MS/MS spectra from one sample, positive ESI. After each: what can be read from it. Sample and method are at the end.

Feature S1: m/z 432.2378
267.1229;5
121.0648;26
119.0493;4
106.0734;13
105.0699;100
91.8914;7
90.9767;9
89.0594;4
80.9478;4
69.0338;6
Peaks explained: 267.1229 C14H19O5+, 121.0648 C8H9O+, 119.0493 C8H7O+, 105.0699 C8H9+, 69.0338 C4H5O+. C24H34NO6+; most likely C24H30O6 as [M+NH4]+. No structure assigned. Estimated probability 0.94. Observed at 4.4 min.

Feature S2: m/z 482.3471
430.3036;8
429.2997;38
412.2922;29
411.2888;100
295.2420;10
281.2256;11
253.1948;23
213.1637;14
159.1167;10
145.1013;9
Main product ions: 429.2997 C27H41O4+, 411.2888 C27H39O3+, 253.1948 C19H25+, 213.1637 C16H21+, 159.1167 C12H15+, 145.1013 C11H13+. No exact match. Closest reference: trihydroxycholestanoic acid, CC(CCCC(C)C1CCC2C3C(O)CC4CC(O)CCC4(C)C3CC(O)C12C)C(=O)O ([M+NH4]+ 468.3684), shifted by +13.9793 (+O -H2). Ion C27H48NO6+, neutral C27H44O6. Treat the relationship as a lead only. Observed at 4.6 min.

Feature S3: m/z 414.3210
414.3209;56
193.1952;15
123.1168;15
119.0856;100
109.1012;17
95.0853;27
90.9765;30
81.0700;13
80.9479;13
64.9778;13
Fragments: 123.1168 C9H15+, 119.0856 C9H11+, 109.1012 C8H13+, 95.0853 C7H11+. The ion is C23H44NO5+. Estimated probability 1.00. Observed at 4.7 min.

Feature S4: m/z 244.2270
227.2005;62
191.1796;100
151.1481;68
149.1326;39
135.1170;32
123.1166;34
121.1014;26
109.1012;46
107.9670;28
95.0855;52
Fragments: 227.2005 C14H27O2+, 191.1796 C14H23+, 151.1481 C11H19+. The ion is C14H30NO2+. Estimated probability 1.00. Observed at 4.8 min.

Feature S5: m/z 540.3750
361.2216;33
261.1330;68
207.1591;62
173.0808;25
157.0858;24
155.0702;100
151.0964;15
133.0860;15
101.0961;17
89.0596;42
Fragment formulas: 261.1330 C12H21O6+, 207.1591 C10H23O4+, 155.0702 C8H11O3+, 89.0596 C4H9O2+. C26H54NO10+; most likely C26H50O10 as [M+NH4]+. No structure assigned. Estimated probability 0.99. Observed at 5.3 min.
Structure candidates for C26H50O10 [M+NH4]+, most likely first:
bis[2-[2-(2-butoxyethoxy)ethoxy]ethyl] hexanedioate, CCCCOCCOCCOCCOC(=O)CCCCC(=O)OCCOCCOCCOCCCC, p=0.47
none of these, p=0.53

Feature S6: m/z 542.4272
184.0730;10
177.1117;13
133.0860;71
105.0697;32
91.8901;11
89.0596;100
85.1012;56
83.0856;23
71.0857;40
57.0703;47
Fragments: 133.0860 C6H13O3+, 89.0596 C4H9O2+, 85.1012 C6H13+, 57.0703 C4H9+. C27H60NO9+; most likely C27H56O9 as [M+NH4]+. No structure assigned. Class: Organooxygen compounds. Estimated probability 0.94. Observed at 5.5 min.
Structure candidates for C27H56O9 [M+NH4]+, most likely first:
CCCCCCCCCCOCC(C)OCCOCCOCCOCCOCCOCCOCCO, p=0.30
CCCCCCCCCCCOCCOCCOCCOCCOCCOCCOCCOCCO, p=0.18
CCCCCCCCCCCCOCOCCOCCOCCOCCOCCOCCOCCO, p=0.04
none of these, p=0.48

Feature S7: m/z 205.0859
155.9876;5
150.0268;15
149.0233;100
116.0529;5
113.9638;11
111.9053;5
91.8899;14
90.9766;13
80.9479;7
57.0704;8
Fragments: 149.0233 C8H5O3+, 57.0704 C4H9+. The ion is C12H13O3+. Estimated probability 0.92. Observed at 5.8 min.
Structure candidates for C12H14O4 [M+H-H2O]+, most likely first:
Diethyl phthalate, CCOC(=O)c1ccccc1C(=O)OCC, p=0.21
Monobutyl phthalate, CCCCOC(=O)c1ccccc1C(=O)O, p=0.10
none of these, p=0.69

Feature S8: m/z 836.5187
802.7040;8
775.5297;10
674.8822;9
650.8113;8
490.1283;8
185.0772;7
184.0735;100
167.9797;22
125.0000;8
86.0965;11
Fragments: 184.0735 C5H15NO4P+, 125.0000 C2H6O4P+, 86.0965 C5H12N+. Formula only (level 4): ion C49H75NO8P+; adduct uncertain. Observed at 6.8 min.

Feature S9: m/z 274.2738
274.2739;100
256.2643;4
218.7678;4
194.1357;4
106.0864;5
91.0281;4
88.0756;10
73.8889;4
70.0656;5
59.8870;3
Peaks explained: 256.2643 C16H34NO+, 106.0864 C4H12NO2+, 88.0756 C4H10NO+, 70.0656 C4H8N+. The ion is C16H36NO2+. Estimated probability 1.00. Observed at 7.2 min.
Structure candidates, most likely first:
Palmitic acid, CCCCCCCCCCCCCCCC(=O)O as [M+NH4]+, p=0.30
Lauryldiethanolamine, CCCCCCCCCCCCN(CCO)CCO as [M+H]+, p=0.17
none of these, p=0.53

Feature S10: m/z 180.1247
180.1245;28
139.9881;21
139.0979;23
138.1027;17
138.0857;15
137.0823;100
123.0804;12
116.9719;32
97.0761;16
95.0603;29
Main product ions: 137.0823 C6H9N4+, 95.0603 C5H7N2+. The ion is C8H14N5+. Estimated probability 0.99. Observed at 7.3 min.

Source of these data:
Sample origin: Mus sp.
MS platform: Q Exactive
This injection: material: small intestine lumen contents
Data set: Mice GI lumen contents
Keywords: Metabolomics, Mice, Mice GI contents
